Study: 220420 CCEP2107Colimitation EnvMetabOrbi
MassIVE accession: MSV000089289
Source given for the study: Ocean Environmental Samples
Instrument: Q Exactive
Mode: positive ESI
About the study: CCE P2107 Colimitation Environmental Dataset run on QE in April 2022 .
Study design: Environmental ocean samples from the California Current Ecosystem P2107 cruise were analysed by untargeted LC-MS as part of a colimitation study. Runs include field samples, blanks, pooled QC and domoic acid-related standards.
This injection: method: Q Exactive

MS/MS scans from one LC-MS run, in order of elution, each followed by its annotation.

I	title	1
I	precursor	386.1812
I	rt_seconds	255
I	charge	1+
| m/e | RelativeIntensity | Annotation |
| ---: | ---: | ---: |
| 351.1443 | 100.0 | C18H23O7+ (loss of H2O + NH3) |
| 87.0442 | 79.2 | C4H7O2+ |
| 103.0391 | 75.2 | C4H7O3+ |
| 333.1335 | 69.0 | C18H21O6+ (loss of 2 H2O + NH3) |
| 99.0442 | 61.8 | C5H7O2+ |
| 305.1386 | 56.3 | C17H21O5+ (loss of CH7NO3) |
| 351.1068 | 53.7 |  |
| 89.0598 | 52.2 | C4H9O2+ |
| 369.1552 | 44.5 | C18H25O8+ (loss of NH3) |
| 287.1279 | 42.5 | C17H19O4+ (loss of CH9NO4) |
| 305.1021 | 36.7 | C16H17O6+ (loss of C2H11NO2) |
| 133.0860 | 33.6 | C6H13O3+ |
| 323.1492 | 32.6 | C17H23O6+ (loss of CH5NO2) |
| 369.1175 | 31.5 |  |
| 323.1125 | 31.4 | C16H19O7+ (loss of C2H9NO) |
| 245.1174 | 26.5 | C15H17O3+ |
| 315.1226 | 25.9 | C18H19O5+ (loss of H9NO3) |
| 291.1229 | 25.3 | C16H19O5+ (loss of C2H9NO3) |
| 259.1330 | 24.4 | C16H19O3+ |
| 273.1125 | 24.3 | C16H17O4+ |
| 333.0966 | 23.9 |  |
| 231.1018 | 21.7 |  |
END
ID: C18H28NO8+; most likely C18H24O8 as [M+NH4]+. No structure assigned.

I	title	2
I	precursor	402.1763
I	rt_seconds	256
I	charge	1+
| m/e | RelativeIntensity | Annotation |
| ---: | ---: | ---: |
| 367.1389 | 100.0 | C18H23O8+ (loss of H2O + NH3) |
| 349.1282 | 80.9 | C18H21O7+ (loss of 2 H2O + NH3) |
| 321.1335 | 62.3 | C17H21O6+ (loss of CH7NO3) |
| 303.1229 | 48.0 | C17H19O5+ (loss of CH9NO4) |
| 339.1440 | 38.4 | C17H23O7+ (loss of CH5NO2) |
| 385.1491 | 36.7 | C18H25O9+ (loss of NH3) |
| 289.1073 | 36.5 | C16H17O5+ |
| 307.1178 | 34.6 | C16H19O6+ (loss of C2H9NO3) |
| 275.1279 | 34.3 | C16H19O4+ |
| 331.1178 | 33.7 | C18H19O6+ (loss of H9NO3) |
| 367.1013 | 31.3 |  |
| 261.1125 | 31.2 | C15H17O4+ |
| 335.1128 | 27.7 | C17H19O7+ (loss of CH9NO2) |
| 243.1021 | 25.8 | C15H15O3+ |
| 321.0968 | 25.7 | C16H17O7+ (loss of C2H11NO2) |
| 231.0865 | 25.2 | C10H15O6+ |
| 349.1652 | 23.3 |  |
| 353.1237 | 22.5 | C17H21O8+ (loss of CH7NO) |
| 339.1072 | 22.1 | C16H19O8+ (loss of C2H9NO) |
| 215.1068 | 21.6 | C14H15O2+ |
| 247.0967 | 21.5 |  |
| 271.0966 | 20.9 | C16H15O4+ |
END
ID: C18H28NO9+; most likely C18H24O9 as [M+NH4]+. No structure assigned.

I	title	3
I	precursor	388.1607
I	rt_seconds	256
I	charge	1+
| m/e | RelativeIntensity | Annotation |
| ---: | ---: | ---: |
| 353.1231 | 100.0 | C17H21O8+ (loss of H2O + NH3) |
| 307.1177 | 69.5 | C16H19O6+ (loss of CH7NO3) |
| 335.1124 | 59.9 | C17H19O7+ (loss of 2 H2O + NH3) |
| 325.1281 | 56.3 | C16H21O7+ (loss of CH5NO2) |
| 335.1492 | 48.4 |  |
| 371.1333 | 45.2 | C17H23O9+ (loss of NH3) |
| 353.1603 | 44.2 |  |
| 289.1073 | 41.4 | C16H17O5+ (loss of CH9NO4) |
| 293.1021 | 38.6 | C15H17O6+ (loss of C2H9NO3) |
| 261.1123 | 36.4 | C15H17O4+ |
| 247.0966 | 33.6 | C14H15O4+ |
| 275.0917 | 31.5 | C15H15O5+ |
| 321.0969 | 30.2 | C16H17O7+ (loss of CH9NO2) |
| 289.1433 | 29.4 |  |
| 307.1539 | 27.2 |  |
| 339.1078 | 26.0 | C16H19O8+ (loss of CH7NO) |
| 279.1227 | 25.8 | C15H19O5+ |
| 317.1383 | 25.3 |  |
| 215.1066 | 23.8 | C14H15O2+ |
| 311.1126 | 23.7 | C15H19O7+ (loss of C2H7NO2) |
| 219.1019 | 23.3 | C13H15O3+ |
| 265.1071 | 23.3 | C14H17O5+ |
END
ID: C17H26NO9+; most likely C17H22O9 as [M+NH4]+. No structure assigned. Likely class: Prenol lipids.

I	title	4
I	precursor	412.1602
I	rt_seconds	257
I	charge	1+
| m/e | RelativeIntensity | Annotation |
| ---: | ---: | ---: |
| 377.1232 | 100.0 | C19H21O8+ (loss of H2O + NH3) |
| 377.1603 | 84.0 |  |
| 395.1342 | 81.0 | C19H23O9+ (loss of NH3) |
| 359.1497 | 65.7 |  |
| 331.1176 | 63.9 | C18H19O6+ (loss of CH7NO3) |
| 359.1118 | 54.2 |  |
| 349.1288 | 54.0 | C18H21O7+ (loss of CH5NO2) |
| 395.1726 | 49.3 |  |
| 331.1545 | 45.7 |  |
| 313.1438 | 41.6 |  |
| 303.1229 | 33.0 | C17H19O5+ |
| 341.1386 | 31.9 |  |
| 313.1070 | 31.8 | C18H17O5+ (loss of CH9NO4) |
| 285.1120 | 31.5 | C17H17O4+ |
| 412.1603 | 30.0 | C19H26NO9+ precursor |
| 271.1328 | 29.2 | C17H19O3+ |
| 155.0706 | 27.5 | C8H11O3+ |
| 257.1175 | 26.0 | C16H17O3+ |
| 271.0968 | 25.5 | C16H15O4+ |
| 317.1026 | 24.7 | C17H17O6+ (loss of C2H9NO3) |
| 299.1279 | 23.6 | C18H19O4+ |
| 253.1221 | 22.7 | C17H17O2+ |
END
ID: C19H26NO9+; most likely C19H22O9 as [M+NH4]+. No structure assigned.

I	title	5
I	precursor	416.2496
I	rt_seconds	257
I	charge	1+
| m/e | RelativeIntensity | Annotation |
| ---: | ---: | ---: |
| 89.0599 | 100.0 | C4H9O2+ |
| 133.0860 | 66.5 | C6H13O3+ |
| 87.0442 | 24.4 | C4H7O2+ |
| 381.1615 | 19.6 |  |
| 363.1501 | 18.2 |  |
| 381.1231 | 17.4 |  |
| 177.1134 | 14.9 |  |
| 335.1172 | 13.3 |  |
| 363.1119 | 11.8 |  |
| 335.1542 | 11.8 |  |
| 416.2512 | 11.7 | C17H38NO10+ precursor |
| 317.1433 | 11.6 |  |
| 289.1114 | 9.6 |  |
| 353.1284 | 9.6 |  |
| 117.0547 | 9.5 | C5H9O3+ |
| 345.1391 | 9.2 |  |
| 317.1060 | 8.2 |  |
| 303.1270 | 7.9 |  |
| 321.1015 | 7.6 |  |
| 131.0705 | 7.5 | C6H11O3+ |
| 147.1017 | 7.5 | C7H15O3+ |
| 399.1726 | 7.5 |  |
END
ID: C17H38NO10+; most likely C17H34O10 as [M+NH4]+. No structure assigned.
Possible structures for C17H34O10 [M+NH4]+ (probability): COC(=O)COCCOCCOCCOCCOCCOCCOCCO (14%) | O=C(O)CCOCCOCCOCCOCCOCCOCCOCCO (8%) | other (78%)

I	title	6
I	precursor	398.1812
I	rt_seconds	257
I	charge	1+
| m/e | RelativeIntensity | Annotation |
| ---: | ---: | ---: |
| 363.1446 | 100.0 | C19H23O7+ (loss of H2O + NH3) |
| 381.1560 | 72.9 |  |
| 143.0705 | 70.2 | C7H11O3+ |
| 345.1337 | 57.7 | C19H21O6+ (loss of 2 H2O + NH3) |
| 317.1386 | 54.7 | C18H21O5+ (loss of CH7NO3) |
| 363.1066 | 39.2 |  |
| 299.1282 | 39.1 | C18H19O4+ (loss of CH9NO4) |
| 335.1497 | 32.5 | C18H23O6+ (loss of CH5NO2) |
| 398.1797 | 27.2 | C19H28NO8+ precursor |
| 381.1170 | 25.8 |  |
| 271.1332 | 25.6 | C17H19O3+ |
| 335.1125 | 24.8 | C17H19O7+ (loss of C2H9NO) |
| 317.1022 | 22.7 | C17H17O6+ (loss of C2H11NO2) |
| 99.0441 | 22.6 | C5H7O2+ |
| 327.1228 | 20.8 | C19H19O5+ (loss of H9NO3) |
| 257.1177 | 19.7 | C16H17O3+ |
| 345.1704 | 19.2 |  |
| 345.0966 | 18.8 |  |
| 303.1231 | 18.4 | C17H19O5+ (loss of C2H9NO3) |
| 285.1125 | 18.3 | C17H17O4+ |
| 289.1075 | 17.2 | C16H17O5+ |
| 215.1070 | 17.1 | C14H15O2+ |
END
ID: C19H28NO8+; most likely C19H24O8 as [M+NH4]+. No structure assigned.

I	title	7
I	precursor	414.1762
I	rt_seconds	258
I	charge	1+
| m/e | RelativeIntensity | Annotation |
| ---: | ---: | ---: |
| 379.1390 | 100.0 | C19H23O8+ (loss of H2O + NH3) |
| 361.1280 | 65.0 | C19H21O7+ (loss of 2 H2O + NH3) |
| 333.1336 | 56.1 | C18H21O6+ (loss of CH7NO3) |
| 397.1500 | 51.9 | C19H25O9+ (loss of NH3) |
| 315.1226 | 41.4 | C18H19O5+ (loss of CH9NO4) |
| 351.1444 | 35.1 | C18H23O7+ (loss of CH5NO2) |
| 287.1280 | 31.9 | C17H19O4+ |
| 361.1660 | 29.7 |  |
| 273.1123 | 27.8 | C16H17O4+ |
| 301.1073 | 27.2 | C17H17O5+ |
| 319.1180 | 27.1 | C17H19O6+ (loss of C2H9NO3) |
| 343.1174 | 26.7 | C19H19O6+ (loss of H9NO3) |
| 337.1290 | 20.3 | C17H21O7+ (loss of C2H7NO2) |
| 379.1778 | 20.2 |  |
| 315.1596 | 19.4 |  |
| 379.1005 | 18.8 |  |
| 365.1237 | 18.3 | C18H21O8+ (loss of CH7NO) |
| 227.1070 | 17.8 | C15H15O2+ |
| 347.1125 | 17.7 | C18H19O7+ (loss of CH9NO2) |
| 229.1224 | 17.5 | C15H17O2+ |
| 343.1548 | 17.4 |  |
| 305.1386 | 17.3 | C17H21O5+ |
END
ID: C19H28NO9+; most likely C19H24O9 as [M+NH4]+. No structure assigned.

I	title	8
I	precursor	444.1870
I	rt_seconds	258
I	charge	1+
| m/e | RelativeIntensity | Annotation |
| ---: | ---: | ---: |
| 409.1494 | 100.0 | C20H25O9+ (loss of H2O + NH3) |
| 391.1388 | 80.6 | C20H23O8+ (loss of 2 H2O + NH3) |
| 363.1442 | 69.7 | C19H23O7+ (loss of CH7NO3) |
| 345.1333 | 58.4 | C19H21O6+ (loss of CH9NO4) |
| 331.1177 | 43.4 | C18H19O6+ |
| 373.1278 | 38.7 | C20H21O7+ (loss of H9NO3) |
| 113.0598 | 36.1 | C6H9O2+ |
| 349.1283 | 36.0 | C18H21O7+ (loss of C2H9NO3) |
| 303.1229 | 34.2 | C17H19O5+ |
| 381.1552 | 32.8 | C19H25O8+ (loss of CH5NO2) |
| 285.1122 | 31.8 | C17H17O4+ |
| 377.1245 | 29.8 | C19H21O8+ (loss of CH9NO2) |
| 299.1281 | 29.8 | C18H19O4+ |
| 317.1384 | 29.7 | C18H21O5+ |
| 427.1648 | 28.8 |  |
| 327.1228 | 27.1 | C19H19O5+ |
| 257.1178 | 26.7 |  |
| 313.1073 | 26.7 | C18H17O5+ |
| 409.1100 | 24.8 |  |
| 363.1061 | 24.4 |  |
| 97.0285 | 23.9 | C5H5O2+ |
| 89.0598 | 22.9 | C4H9O2+ |
END
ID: C20H30NO10+; most likely C20H26O10 as [M+NH4]+. No structure assigned.

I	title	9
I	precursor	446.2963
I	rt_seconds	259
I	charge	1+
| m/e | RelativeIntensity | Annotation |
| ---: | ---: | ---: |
| 103.0754 | 100.0 | C5H11O2+ |
| 89.0598 | 83.3 | C4H9O2+ |
| 133.0860 | 60.6 | C6H13O3+ |
| 147.1016 | 38.7 | C7H15O3+ |
| 429.2694 | 16.0 | C19H41O10+ (loss of NH3) |
| 177.1122 | 15.6 | C8H17O4+ |
| 87.0442 | 5.5 | C4H7O2+ |
END
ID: C19H44NO10+; most likely C19H40O10 as [M+NH4]+. No structure assigned. Likely class: Organooxygen compounds.
Possible structures for C19H40O10 [M+NH4]+ (probability): nonaethylene glycol monomethyl ether, COCCOCCOCCOCCOCCOCCOCCOCCOCCO (50%) | other (50%)

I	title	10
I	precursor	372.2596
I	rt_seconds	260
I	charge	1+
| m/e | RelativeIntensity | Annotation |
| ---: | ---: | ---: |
| 89.0598 | 100.0 | C4H9O2+ |
| 117.0911 | 97.4 | C6H13O2+ |
| 133.0860 | 61.5 | C6H13O3+ |
| 355.2327 | 37.5 | C16H35O8+ (loss of NH3) |
| 161.1173 | 27.0 | C8H17O3+ |
| 337.1283 | 17.4 |  |
| 177.1123 | 15.2 | C8H17O4+ |
| 319.1176 | 10.4 |  |
| 291.1228 | 10.4 |  |
| 355.1391 | 9.5 |  |
| 309.1334 | 6.2 |  |
| 273.1122 | 5.9 |  |
| 319.1540 | 5.3 |  |
| 337.1650 | 4.5 |  |
| 277.1073 | 4.4 |  |
| 231.1018 | 4.4 |  |
| 245.1173 | 4.2 |  |
| 87.0442 | 4.1 | C4H7O2+ |
END
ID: C16H38NO8+; most likely C16H34O8 as [M+NH4]+. No structure assigned. Likely class: Organooxygen compounds.
Possible structures for C16H34O8 [M+NH4]+ (probability): CCOCCOCCOCCOCCOCCOCCOCCO (44%) | other (56%)

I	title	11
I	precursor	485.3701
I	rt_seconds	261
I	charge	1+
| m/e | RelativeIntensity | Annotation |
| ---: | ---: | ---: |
| 485.3705 | 100.0 | C25H49N4O5+ precursor |
| 100.1122 | 36.1 | C6H14N+ |
| 210.1490 | 26.9 | C12H20NO2+ |
| 209.1650 | 15.4 | C12H21N2O+ |
| 259.2018 | 5.9 | C13H27N2O3+ |
| 182.1541 | 5.4 | C11H20NO+ |
| 227.1755 | 5.3 | C12H23N2O2+ |
| 453.3435 | 4.4 | C24H45N4O4+ (loss of CH4O) |
| 242.1752 | 3.4 | C13H24NO3+ |
| 467.3607 | 3.4 | C25H47N4O4+ (loss of H2O) |
| 128.0707 | 3.0 | C6H10NO2+ |
| 337.2119 | 2.5 |  |
| 228.1596 | 2.5 | C12H22NO3+ |
| 343.3070 | 2.4 | C18H39N4O2+ |
| 111.0442 | 2.0 | C6H7O2+ |
| 83.0857 | 1.8 | C6H11+ |
| 226.1916 | 1.6 | C12H24N3O+ |
| 139.0867 | 1.5 | C7H11N2O+ |
| 435.3328 | 1.5 | C24H43N4O3+ (loss of CH6O2) |
END
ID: C25H49N4O5+; most likely C25H48N4O5 as [M+H]+. No structure assigned. Likely class: Carboxylic acids and derivatives.

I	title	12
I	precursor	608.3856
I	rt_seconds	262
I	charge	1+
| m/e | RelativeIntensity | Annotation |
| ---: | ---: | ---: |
| 89.0598 | 100.0 | C4H9O2+ |
| 133.0860 | 67.2 | C6H13O3+ |
| 177.1123 | 16.5 | C8H17O4+ |
| 87.0442 | 13.4 | C4H7O2+ |
| 591.3593 | 4.6 |  |
| 131.0704 | 4.3 |  |
END
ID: [M+NH4]+ of C26H54O14. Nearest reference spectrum HO-PEG13-OH, O(CCOCCO)CCOCCOCCOCCOCCOCCOCCOCCOCCOCCOCCO; the fit is partial, so an isomer is as likely.

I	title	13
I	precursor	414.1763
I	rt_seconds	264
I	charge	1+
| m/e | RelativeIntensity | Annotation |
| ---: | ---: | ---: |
| 89.0599 | 100.0 | C4H9O2+ |
| 133.0860 | 59.6 | C6H13O3+ |
| 379.1404 | 27.8 |  |
| 87.0442 | 17.8 | C4H7O2+ |
| 361.1298 | 17.3 |  |
| 333.1347 | 16.2 |  |
| 397.1513 | 14.0 |  |
| 177.1124 | 13.7 | C8H17O4+ |
| 315.1240 | 11.8 | C18H19O5+ (loss of CH9NO4) |
| 351.1456 | 10.7 |  |
| 361.1670 | 8.8 |  |
| 287.1289 | 8.6 | C17H19O4+ |
| 319.1194 | 8.2 |  |
| 273.1132 | 7.3 | C16H17O4+ |
| 301.1083 | 7.0 | C17H17O5+ |
| 379.1786 | 6.4 |  |
| 343.1184 | 6.3 | C19H19O6+ (loss of H9NO3) |
| 333.1711 | 5.8 |  |
| 131.0704 | 5.6 | C6H11O3+ |
| 343.1560 | 5.5 |  |
| 115.0755 | 5.4 | C6H11O2+ |
| 269.1184 | 5.3 | C17H17O3+ |
END
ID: C19H28NO9+; most likely C19H24O9 as [M+NH4]+. No structure assigned.

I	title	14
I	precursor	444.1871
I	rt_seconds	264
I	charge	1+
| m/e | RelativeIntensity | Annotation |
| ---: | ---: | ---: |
| 409.1495 | 100.0 | C20H25O9+ (loss of H2O + NH3) |
| 391.1388 | 91.8 | C20H23O8+ (loss of 2 H2O + NH3) |
| 363.1444 | 70.0 | C19H23O7+ (loss of CH7NO3) |
| 345.1335 | 55.5 | C19H21O6+ (loss of CH9NO4) |
| 331.1178 | 43.5 | C18H19O6+ |
| 427.1641 | 37.1 |  |
| 373.1279 | 35.4 | C20H21O7+ (loss of H9NO3) |
| 381.1552 | 34.8 | C19H25O8+ (loss of CH5NO2) |
| 349.1287 | 33.8 | C18H21O7+ (loss of C2H9NO3) |
| 317.1386 | 31.1 | C18H21O5+ |
| 303.1229 | 30.8 | C17H19O5+ |
| 377.1238 | 30.8 | C19H21O8+ (loss of CH9NO2) |
| 285.1125 | 30.1 | C17H17O4+ |
| 299.1279 | 28.8 | C18H19O4+ |
| 313.1074 | 28.3 | C18H17O5+ |
| 363.1067 | 27.1 |  |
| 184.0735 | 26.6 | C9H12O4+• |
| 257.1175 | 25.2 |  |
| 327.1229 | 24.3 | C19H19O5+ |
| 243.1018 | 23.8 | C15H15O3+ |
| 141.0548 | 23.3 | C7H9O3+ |
| 409.1102 | 22.5 |  |
END
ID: Ion formula C20H30NO10+; adduct and structure open.

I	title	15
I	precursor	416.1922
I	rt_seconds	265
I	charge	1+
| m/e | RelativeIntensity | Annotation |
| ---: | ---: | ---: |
| 89.0599 | 100.0 | C4H9O2+ |
| 381.1553 | 78.6 | C19H25O8+ (loss of H2O + NH3) |
| 363.1445 | 75.7 | C19H23O7+ (loss of 2 H2O + NH3) |
| 381.1167 | 69.9 |  |
| 133.0860 | 65.2 | C6H13O3+ |
| 335.1494 | 51.3 | C18H23O6+ (loss of CH7NO3) |
| 317.1385 | 49.5 | C18H21O5+ (loss of CH9NO4) |
| 335.1124 | 47.0 | C17H19O7+ (loss of C2H11NO2) |
| 353.1233 | 40.5 | C17H21O8+ (loss of C2H9NO) |
| 363.1066 | 40.0 |  |
| 345.1335 | 38.9 | C19H21O6+ (loss of H9NO3) |
| 303.1231 | 38.5 | C17H19O5+ |
| 289.1075 | 32.4 | C16H17O5+ |
| 275.1277 | 29.8 | C16H19O4+ |
| 399.1280 | 29.4 |  |
| 317.1016 | 29.0 | C17H17O6+ (loss of C2H13NO3) |
| 321.0967 | 28.5 | C16H17O7+ (loss of C3H13NO2) |
| 307.1178 | 28.4 | C16H19O6+ |
| 321.1335 | 27.6 | C17H21O6+ (loss of C2H9NO3) |
| 275.0916 | 26.4 |  |
| 257.1175 | 25.8 | C16H17O3+ |
| 261.1123 | 25.1 |  |
END
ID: C19H30NO9+; most likely C19H26O9 as [M+NH4]+. No structure assigned.

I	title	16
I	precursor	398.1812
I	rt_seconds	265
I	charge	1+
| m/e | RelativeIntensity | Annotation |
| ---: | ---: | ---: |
| 363.1446 | 100.0 | C19H23O7+ (loss of H2O + NH3) |
| 381.1557 | 66.4 | C19H25O8+ (loss of NH3) |
| 345.1337 | 60.2 | C19H21O6+ (loss of 2 H2O + NH3) |
| 317.1389 | 49.8 | C18H21O5+ (loss of CH7NO3) |
| 335.1499 | 36.8 | C18H23O6+ (loss of CH5NO2) |
| 299.1282 | 36.8 | C18H19O4+ (loss of CH9NO4) |
| 363.1064 | 29.6 |  |
| 271.1332 | 25.3 | C17H19O3+ |
| 335.1126 | 22.6 | C17H19O7+ (loss of C2H9NO) |
| 381.1162 | 22.4 |  |
| 257.1176 | 22.3 | C16H17O3+ |
| 303.1230 | 21.5 | C17H19O5+ (loss of C2H9NO3) |
| 317.1023 | 20.1 | C17H17O6+ (loss of C2H11NO2) |
| 327.1228 | 19.8 | C19H19O5+ (loss of H9NO3) |
| 289.1439 | 19.4 | C17H21O4+ |
| 285.1127 | 18.4 | C17H17O4+ |
| 229.1227 | 17.9 | C15H17O2+ |
| 275.1279 | 17.5 | C16H19O4+ |
| 398.1833 | 16.0 | C19H28NO8+ precursor |
| 345.1703 | 15.7 |  |
| 243.1022 | 15.6 |  |
| 215.1073 | 14.3 | C14H15O2+ |
END
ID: C19H28NO8+; most likely C19H24O8 as [M+NH4]+. No structure assigned.

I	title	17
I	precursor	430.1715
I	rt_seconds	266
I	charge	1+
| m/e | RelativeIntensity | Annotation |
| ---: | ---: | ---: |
| 87.0442 | 100.0 | C4H7O2+ |
| 89.0598 | 17.1 | C4H9O2+ |
| 133.0860 | 11.2 | C6H13O3+ |
| 395.1331 | 5.4 | C19H23O9+ (loss of H2O + NH3) |
| 377.1224 | 4.1 | C19H21O8+ (loss of 2 H2O + NH3) |
END
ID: C19H28NO10+; most likely C19H24O10 as [M+NH4]+. No structure assigned.

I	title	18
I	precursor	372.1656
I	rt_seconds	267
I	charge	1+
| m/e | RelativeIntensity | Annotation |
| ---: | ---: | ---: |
| 337.1284 | 100.0 | C17H21O7+ (loss of H2O + NH3) |
| 291.1229 | 61.0 | C16H19O5+ (loss of CH7NO3) |
| 355.1390 | 57.2 | C17H23O8+ (loss of NH3) |
| 319.1177 | 54.7 | C17H19O6+ (loss of 2 H2O + NH3) |
| 309.1334 | 40.8 | C16H21O6+ (loss of CH5NO2) |
| 273.1123 | 34.5 | C16H17O4+ (loss of CH9NO4) |
| 319.1542 | 31.1 |  |
| 277.1075 | 29.9 | C15H17O5+ (loss of C2H9NO3) |
| 245.1175 | 27.2 | C15H17O3+ |
| 337.1650 | 26.9 |  |
| 231.1020 | 25.6 | C14H15O3+ |
| 259.0967 | 24.0 | C15H15O4+ |
| 263.1281 | 23.4 | C15H19O4+ |
| 89.0599 | 20.3 | C4H9O2+ |
| 203.1068 | 19.9 | C13H15O2+ |
| 305.1022 | 19.3 | C16H17O6+ (loss of CH9NO2) |
| 301.1072 | 17.6 | C17H17O5+ (loss of H9NO3) |
| 301.1439 | 17.5 |  |
| 273.1484 | 16.8 |  |
| 249.1125 | 16.5 | C14H17O4+ |
| 217.1226 | 16.4 | C14H17O2+ |
| 323.1130 | 16.1 | C16H19O7+ (loss of CH7NO) |
END
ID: C17H26NO8+; most likely C17H22O8 as [M+NH4]+. No structure assigned.

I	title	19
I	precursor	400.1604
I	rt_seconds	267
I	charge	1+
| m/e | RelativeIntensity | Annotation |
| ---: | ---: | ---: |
| 87.0442 | 100.0 | C4H7O2+ |
| 365.1229 | 79.3 | C18H21O8+ (loss of H2O + NH3) |
| 89.0599 | 67.7 | C4H9O2+ |
| 347.1494 | 54.9 |  |
| 365.1608 | 54.3 |  |
| 319.1176 | 47.7 | C17H19O6+ (loss of CH7NO3) |
| 133.0860 | 43.6 | C6H13O3+ |
| 383.1337 | 42.3 | C18H23O9+ (loss of NH3) |
| 347.1121 | 42.2 | C18H19O7+ (loss of 2 H2O + NH3) |
| 337.1283 | 41.7 | C17H21O7+ (loss of CH5NO2) |
| 131.0704 | 32.2 | C6H11O3+ |
| 319.1542 | 31.7 |  |
| 301.1437 | 31.4 |  |
| 117.0547 | 30.8 | C5H9O3+ |
| 175.0966 | 28.4 | C8H15O4+ |
| 383.1715 | 25.7 |  |
| 301.1072 | 25.5 | C17H17O5+ (loss of CH9NO4) |
| 273.1125 | 25.2 | C16H17O4+ |
| 329.1385 | 24.2 |  |
| 259.0967 | 23.8 | C15H15O4+ |
| 305.1020 | 23.5 | C16H17O6+ (loss of C2H9NO3) |
| 291.1229 | 22.1 | C16H19O5+ |
END
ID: C18H26NO9+; most likely C18H22O9 as [M+NH4]+. No structure assigned.

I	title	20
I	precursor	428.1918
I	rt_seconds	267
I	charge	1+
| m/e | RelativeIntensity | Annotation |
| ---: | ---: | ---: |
| 393.1550 | 100.0 | C20H25O8+ (loss of H2O + NH3) |
| 375.1441 | 79.9 | C20H23O7+ (loss of 2 H2O + NH3) |
| 347.1494 | 65.8 | C19H23O6+ (loss of CH7NO3) |
| 393.1165 | 61.9 |  |
| 329.1386 | 55.1 | C19H21O5+ (loss of CH9NO4) |
| 411.1658 | 47.2 | C20H27O9+ (loss of NH3) |
| 347.1122 | 43.6 | C18H19O7+ (loss of C2H11NO2) |
| 365.1229 | 38.7 | C18H21O8+ (loss of C2H9NO) |
| 357.1335 | 37.2 | C20H21O6+ (loss of H9NO3) |
| 301.1439 | 35.9 | C18H21O4+ |
| 315.1227 | 35.3 | C18H19O5+ |
| 103.0391 | 33.5 | C4H7O3+ |
| 287.1279 | 33.4 | C17H19O4+ |
| 301.1072 | 31.5 | C17H17O5+ |
| 411.1259 | 31.5 |  |
| 333.1340 | 31.3 | C18H21O6+ (loss of C2H9NO3) |
| 375.1056 | 30.3 |  |
| 365.1607 | 28.5 | C19H25O7+ (loss of CH5NO2) |
| 89.0599 | 27.3 | C4H9O2+ |
| 273.1121 | 26.9 |  |
| 283.1328 | 26.3 | C18H19O3+ |
| 241.1226 | 24.6 |  |
END
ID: C20H30NO9+; most likely C20H26O9 as [M+NH4]+. No structure assigned.
